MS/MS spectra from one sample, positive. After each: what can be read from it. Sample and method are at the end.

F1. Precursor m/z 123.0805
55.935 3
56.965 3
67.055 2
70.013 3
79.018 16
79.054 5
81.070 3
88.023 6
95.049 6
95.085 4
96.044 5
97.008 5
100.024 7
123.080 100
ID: Likely formula C8H10O ([M+H]+, ion C8H11O+). (p = 0.94). Retention time: 89 s.
Peak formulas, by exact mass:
- 67.055: C5H7+
- 79.018: C5H3O+
- 79.054: C6H7+
- 81.070: C6H9+
- 95.049: C6H7O+
- 95.085: C7H11+
- 123.080: precursor

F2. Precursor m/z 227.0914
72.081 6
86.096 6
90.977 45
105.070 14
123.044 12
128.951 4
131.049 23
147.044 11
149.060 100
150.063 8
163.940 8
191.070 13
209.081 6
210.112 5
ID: The ion is C11H15O5+. This ion alone may not settle the call. (p = 0.97). Retention time: 96 s.
Peak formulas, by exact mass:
- 105.070: C8H9+
- 123.044: C7H7O2+
- 131.049: C9H7O+
- 147.044: C9H7O2+
- 149.060: C9H9O2+
- 191.070: C11H11O3+
- 209.081: C11H13O4+

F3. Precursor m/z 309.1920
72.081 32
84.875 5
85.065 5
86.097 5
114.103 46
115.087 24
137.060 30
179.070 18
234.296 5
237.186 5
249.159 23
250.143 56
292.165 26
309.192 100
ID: Likely formula C15H24N4O3 ([M+H]+, ion C15H25N4O3+). (p = 0.97). Retention time: 104 s.
Chance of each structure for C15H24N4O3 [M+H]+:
- COc1cc(CCC(=O)NCCCCNC(=N)N)ccc1O (in silico), p=0.13
- COc1ccc(CCC(=O)NCCCCNC(=N)N)cc1O (in silico), p=0.07
- other, p=0.80
Peak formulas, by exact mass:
- 72.081: C4H10N+
- 85.065: C5H9O+
- 86.097: C5H12N+
- 114.103: C5H12N3+
- 115.087: C5H11N2O+
- 137.060: C8H9O2+
- 179.070: C10H11O3+
- 249.159: C14H21N2O2+
- 250.143: C14H20NO3+
- 292.165: C15H22N3O3+
- 309.192: precursor

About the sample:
Source: Homo sapiens
Instrument: Q Exactive
Preparation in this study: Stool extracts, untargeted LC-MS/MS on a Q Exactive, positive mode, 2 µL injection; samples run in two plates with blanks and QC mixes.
Clinical group: schizophrenia
Material: stool
Method: positive mode, Q Exactive
Project: Schizophrenia and aging study
MassIVE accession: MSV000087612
